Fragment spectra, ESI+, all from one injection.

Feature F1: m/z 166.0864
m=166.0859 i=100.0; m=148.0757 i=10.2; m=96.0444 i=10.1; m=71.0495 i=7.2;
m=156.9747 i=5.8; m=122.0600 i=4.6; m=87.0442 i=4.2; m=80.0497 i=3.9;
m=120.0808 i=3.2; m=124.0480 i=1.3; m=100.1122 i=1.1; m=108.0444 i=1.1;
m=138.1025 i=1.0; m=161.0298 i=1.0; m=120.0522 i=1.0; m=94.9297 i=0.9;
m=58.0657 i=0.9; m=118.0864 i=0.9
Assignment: Ion formula C9H12NO2+; adduct and structure open. Observed at 0.3 min.
Peak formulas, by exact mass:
58.0657 = C3H8N+
71.0495 = C4H7O+ (loss of C5H5NO)
80.0497 = C5H6N+ (loss of C4H6O2)
87.0442 = C4H7O2+ (loss of C5H5N)
96.0444 = C5H6NO+ (loss of C4H6O)
108.0444 = C6H6NO+ (loss of C3H6O)
120.0808 = C8H10N+ (loss of CH2O2)
122.0600 = C7H8NO+ (loss of C2H4O)
148.0757 = C9H10NO+ (loss of H2O)
166.0859 = C9H12NO2+ (precursor)

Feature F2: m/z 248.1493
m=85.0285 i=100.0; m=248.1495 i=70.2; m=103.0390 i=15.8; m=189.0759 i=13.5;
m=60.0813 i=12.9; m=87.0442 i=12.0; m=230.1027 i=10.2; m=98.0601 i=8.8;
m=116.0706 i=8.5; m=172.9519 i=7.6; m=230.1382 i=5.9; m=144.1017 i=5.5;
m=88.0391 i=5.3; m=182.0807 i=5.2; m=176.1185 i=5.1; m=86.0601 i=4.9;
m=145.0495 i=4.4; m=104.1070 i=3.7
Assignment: Fragments are those of a acylcarnitine. Mass fits CAR 4:0;O, C11H21NO5, as [M+H]+. Observed at 0.4 min.
Peak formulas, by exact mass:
60.0813 = C3H10N+
85.0285 = C4H5O2+
86.0601 = C4H8NO+
87.0442 = C4H7O2+
88.0391 = C3H6NO2+
98.0601 = C5H8NO+
103.0390 = C4H7O3+
116.0706 = C5H10NO2+
144.1017 = C7H14NO2+
145.0495 = C6H9O4+
182.0807 = C9H12NO3+ (loss of C2H10O2)
189.0759 = C8H13O5+ (loss of C3H9N)
230.1382 = C11H20NO4+ (loss of H2O)
248.1495 = C11H22NO5+ (precursor)

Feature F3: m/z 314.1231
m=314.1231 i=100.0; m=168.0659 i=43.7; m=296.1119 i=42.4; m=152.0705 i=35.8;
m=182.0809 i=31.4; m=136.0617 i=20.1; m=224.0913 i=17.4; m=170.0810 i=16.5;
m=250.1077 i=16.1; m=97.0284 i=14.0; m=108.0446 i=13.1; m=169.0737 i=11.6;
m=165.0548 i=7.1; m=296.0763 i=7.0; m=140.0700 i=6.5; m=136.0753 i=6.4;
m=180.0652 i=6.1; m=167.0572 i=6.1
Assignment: Ion formula C14H20NO7+; adduct and structure open. This ion alone may not settle the call. Observed at 0.4 min.
Peak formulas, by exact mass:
97.0284 = C5H5O2+
108.0446 = C6H6NO+
136.0753 = C8H10NO+
140.0700 = C7H10NO2+
152.0705 = C8H10NO2+
165.0548 = C9H9O3+
167.0572 = C8H9NO3+•
168.0659 = C8H10NO3+
169.0737 = C8H11NO3+•
170.0810 = C8H12NO3+
180.0652 = C9H10NO3+
182.0809 = C9H12NO3+
224.0913 = C11H14NO4+ (loss of C3H6O3)
250.1077 = C13H16NO4+ (loss of CH2O2 + H2O)
296.1119 = C14H18NO6+ (loss of H2O)
314.1231 = C14H20NO7+ (precursor)

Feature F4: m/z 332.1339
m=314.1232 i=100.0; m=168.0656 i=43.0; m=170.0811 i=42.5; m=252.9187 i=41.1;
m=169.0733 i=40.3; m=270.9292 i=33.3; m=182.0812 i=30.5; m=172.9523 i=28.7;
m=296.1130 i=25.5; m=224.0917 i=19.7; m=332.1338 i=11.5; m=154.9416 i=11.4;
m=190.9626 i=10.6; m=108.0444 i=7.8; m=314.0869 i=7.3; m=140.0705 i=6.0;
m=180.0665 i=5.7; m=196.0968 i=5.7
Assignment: Likely formula C14H21NO8 ([M+H]+, ion C14H22NO8+). Observed at 0.4 min.
Peak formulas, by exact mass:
108.0444 = C6H6NO+
140.0705 = C7H10NO2+
168.0656 = C8H10NO3+
169.0733 = C8H11NO3+•
170.0811 = C8H12NO3+
180.0665 = C9H10NO3+
182.0812 = C9H12NO3+
196.0968 = C10H14NO3+
224.0917 = C11H14NO4+
296.1130 = C14H18NO6+ (loss of 2 H2O)
314.1232 = C14H20NO7+ (loss of H2O)
332.1338 = C14H22NO8+ (precursor)

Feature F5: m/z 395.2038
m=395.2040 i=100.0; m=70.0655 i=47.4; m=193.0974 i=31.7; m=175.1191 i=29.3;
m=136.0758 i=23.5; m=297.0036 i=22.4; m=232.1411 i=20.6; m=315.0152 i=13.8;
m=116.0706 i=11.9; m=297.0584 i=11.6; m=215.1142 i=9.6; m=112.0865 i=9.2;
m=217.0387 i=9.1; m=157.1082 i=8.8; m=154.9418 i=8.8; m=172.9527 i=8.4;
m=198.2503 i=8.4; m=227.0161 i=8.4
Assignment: Likely formula C17H26N6O5 ([M+H]+, ion C17H27N6O5+). Likely class: Polypeptides. Observed at 0.4 min.
Peak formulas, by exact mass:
70.0655 = C4H8N+
112.0865 = C5H10N3+
116.0706 = C5H10NO2+
136.0758 = C8H10NO+
157.1082 = C6H13N4O+
175.1191 = C6H15N4O2+
193.0974 = C10H13N2O2+
215.1142 = C8H15N4O3+
232.1411 = C8H18N5O3+
395.2040 = C17H27N6O5+ (precursor)

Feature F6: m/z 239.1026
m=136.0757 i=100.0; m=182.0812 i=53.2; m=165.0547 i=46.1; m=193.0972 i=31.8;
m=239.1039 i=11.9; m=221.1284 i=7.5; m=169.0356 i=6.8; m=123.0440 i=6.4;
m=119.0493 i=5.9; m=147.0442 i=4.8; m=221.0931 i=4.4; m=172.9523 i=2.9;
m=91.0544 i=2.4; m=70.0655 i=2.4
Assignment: Putatively Gly-Tyr (C11H14N2O4, [M+H]+): NCC(=O)NC(Cc1ccc(O)cc1)C(=O)O No standard was run, so an isomer is possible. Observed at 0.4 min.
Peak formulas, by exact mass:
91.0544 = C7H7+ benzyl/tropylium
119.0493 = C8H7O+
123.0440 = C7H7O2+
136.0757 = C8H10NO+ tyrosine immonium
147.0442 = C9H7O2+ (loss of C2H8N2O2)
165.0547 = C9H9O3+ (*C(Cc1ccc(O)cc1)C(=O)O)
182.0812 = C9H12NO3+ (*NC(Cc1ccc(O)cc1)C(=O)O)
193.0972 = C10H13N2O2+ (loss of CH2O2)
239.1039 = C11H15N2O4+ (precursor)

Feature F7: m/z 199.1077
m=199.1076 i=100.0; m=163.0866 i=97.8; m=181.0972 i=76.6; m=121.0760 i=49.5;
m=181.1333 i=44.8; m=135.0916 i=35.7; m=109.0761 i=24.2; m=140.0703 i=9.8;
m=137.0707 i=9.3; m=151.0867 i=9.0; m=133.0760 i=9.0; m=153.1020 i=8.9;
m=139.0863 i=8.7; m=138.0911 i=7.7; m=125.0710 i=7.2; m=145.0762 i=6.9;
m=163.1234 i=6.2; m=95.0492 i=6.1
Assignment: Likely formula C9H14N2O3 ([M+H]+, ion C9H15N2O3+). Likely class: Diazines. Observed at 0.5 min.
Chance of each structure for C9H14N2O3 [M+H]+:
0.26 2-Methyl-3-(2',3',4'-trihydroxybutyl)pyrazine, Cc1nccnc1CC(O)C(O)CO
0.22 4-(6-methylpyrazin-2-yl)butane-1,2,3-triol, Cc1cncc(CC(O)C(O)CO)n1
0.52 something else
Peak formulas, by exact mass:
95.0492 = C6H7O+
109.0761 = C6H9N2+ (loss of C3H6O3)
121.0760 = C7H9N2+ (loss of C2H6O3)
125.0710 = C6H9N2O+ (loss of C3H6O2)
133.0760 = C8H9N2+ (loss of CH6O3)
135.0916 = C8H11N2+ (loss of CH2O2 + H2O)
137.0707 = C7H9N2O+ (loss of C2H6O2)
138.0911 = C8H12NO+ (loss of CH3NO2)
139.0863 = C7H11N2O+ (loss of C2H4O2)
140.0703 = C7H10NO2+ (loss of C2H5NO)
145.0762 = C9H9N2+ (loss of 3 H2O)
151.0867 = C8H11N2O+ (loss of CH4O2)
153.1020 = C8H13N2O+ (loss of CH2O2)
163.0866 = C9H11N2O+ (loss of 2 H2O)
181.0972 = C9H13N2O2+ (loss of H2O)
199.1076 = C9H15N2O3+ (precursor)

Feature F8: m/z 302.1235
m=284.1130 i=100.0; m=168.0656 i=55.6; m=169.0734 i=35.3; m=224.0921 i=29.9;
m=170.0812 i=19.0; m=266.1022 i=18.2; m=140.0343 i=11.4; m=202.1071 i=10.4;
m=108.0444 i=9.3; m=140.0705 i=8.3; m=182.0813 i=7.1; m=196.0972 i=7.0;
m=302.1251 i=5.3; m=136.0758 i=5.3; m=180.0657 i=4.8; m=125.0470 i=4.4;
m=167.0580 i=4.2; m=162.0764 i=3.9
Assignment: Likely formula C13H19NO7 ([M+H]+, ion C13H20NO7+). Observed at 0.5 min.
Peak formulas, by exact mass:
108.0444 = C6H6NO+
136.0758 = C8H10NO+
140.0343 = C6H6NO3+
140.0705 = C7H10NO2+
168.0656 = C8H10NO3+
169.0734 = C8H11NO3+•
170.0812 = C8H12NO3+
180.0657 = C9H10NO3+
182.0813 = C9H12NO3+
196.0972 = C10H14NO3+
202.1071 = C9H16NO4+
224.0921 = C11H14NO4+ (loss of C2H6O3)
266.1022 = C13H16NO5+ (loss of 2 H2O)
284.1130 = C13H18NO6+ (loss of H2O)
302.1251 = C13H20NO7+ (precursor)

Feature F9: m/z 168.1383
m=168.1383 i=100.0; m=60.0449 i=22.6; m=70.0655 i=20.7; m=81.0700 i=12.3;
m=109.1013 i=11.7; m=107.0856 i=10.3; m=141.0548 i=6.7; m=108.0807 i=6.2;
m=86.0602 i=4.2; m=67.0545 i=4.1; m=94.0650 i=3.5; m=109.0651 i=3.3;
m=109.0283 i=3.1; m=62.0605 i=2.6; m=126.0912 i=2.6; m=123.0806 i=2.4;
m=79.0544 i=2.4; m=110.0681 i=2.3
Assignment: Ion formula C10H18NO+; adduct and structure open. Observed at 1.0 min.
Peak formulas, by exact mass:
60.0449 = C2H6NO+
62.0605 = C2H8NO+
67.0545 = C5H7+
70.0655 = C4H8N+ (loss of C6H10O)
79.0544 = C6H7+ (loss of C4H11NO)
81.0700 = C6H9+ (loss of C4H9NO)
86.0602 = C4H8NO+ (loss of C6H10)
94.0650 = C6H8N+ (loss of C4H10O)
107.0856 = C8H11+ (loss of C2H7NO)
108.0807 = C7H10N+ (loss of C3H8O)
109.0651 = C7H9O+ (loss of C3H9N)
109.1013 = C8H13+ (loss of C2H5NO)
123.0806 = C8H11O+ (loss of C2H7N)
126.0912 = C7H12NO+ (loss of C3H6)
168.1383 = C10H18NO+ (precursor)

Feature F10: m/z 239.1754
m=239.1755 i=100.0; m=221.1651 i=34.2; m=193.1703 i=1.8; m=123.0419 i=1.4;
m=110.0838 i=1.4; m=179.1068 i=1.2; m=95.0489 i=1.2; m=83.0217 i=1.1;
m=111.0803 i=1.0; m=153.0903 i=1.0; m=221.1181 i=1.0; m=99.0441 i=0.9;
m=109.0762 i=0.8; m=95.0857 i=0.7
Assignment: Ion formula C13H23N2O2+; adduct and structure open. Observed at 2.6 min.
Peak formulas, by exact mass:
193.1703 = C12H21N2+ (loss of CH2O2)
221.1651 = C13H21N2O+ (loss of H2O)
239.1755 = C13H23N2O2+ (precursor)

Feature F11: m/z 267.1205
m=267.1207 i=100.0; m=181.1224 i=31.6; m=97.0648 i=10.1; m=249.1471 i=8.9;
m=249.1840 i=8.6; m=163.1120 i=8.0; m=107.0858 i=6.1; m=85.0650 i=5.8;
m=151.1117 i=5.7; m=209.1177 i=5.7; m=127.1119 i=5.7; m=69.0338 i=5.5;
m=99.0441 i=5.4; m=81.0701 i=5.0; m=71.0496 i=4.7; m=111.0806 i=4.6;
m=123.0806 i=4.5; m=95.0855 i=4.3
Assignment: Ion formula C12H20NaO5+; adduct and structure open. This ion alone may not settle the call. Observed at 3.0 min.
Peak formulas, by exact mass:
69.0338 = C4H5O+
71.0496 = C4H7O+
81.0701 = C6H9+
85.0650 = C5H9O+
95.0855 = C7H11+
97.0648 = C6H9O+
99.0441 = C5H7O2+
107.0858 = C8H11+
111.0806 = C7H11O+
123.0806 = C8H11O+
127.1119 = C8H15O+
151.1117 = C10H15O+
163.1120 = C11H15O+
181.1224 = C11H17O2+ (loss of CH3NaO3)
209.1177 = C12H17O3+ (loss of H3NaO2)
267.1207 = C12H20NaO5+ (precursor)

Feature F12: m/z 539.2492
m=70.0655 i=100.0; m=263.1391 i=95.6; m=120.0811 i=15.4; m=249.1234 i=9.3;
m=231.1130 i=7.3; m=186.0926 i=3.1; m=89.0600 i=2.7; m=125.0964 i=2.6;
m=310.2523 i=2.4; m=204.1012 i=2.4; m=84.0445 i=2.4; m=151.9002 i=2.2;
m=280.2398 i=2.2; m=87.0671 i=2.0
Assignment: Ion formula C28H35N4O7+; adduct and structure open. Likely class: Polypeptides. Observed at 3.2 min.
Peak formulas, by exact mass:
70.0655 = C4H8N+
120.0811 = C8H10N+
231.1130 = C13H15N2O2+
249.1234 = C13H17N2O3+
263.1391 = C14H19N2O3+

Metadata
Organism: Homo sapiens
Acquired on: Q Exactive
Treatment: bacteriophage therapy with antibiotics
Method: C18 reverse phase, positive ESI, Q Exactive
Clinical group: Staphylococcus aureus device infection
Material: saliva swab
Time: day 16
Extract: methanol-water (4:1)
Study: Bacteriophage
Tags: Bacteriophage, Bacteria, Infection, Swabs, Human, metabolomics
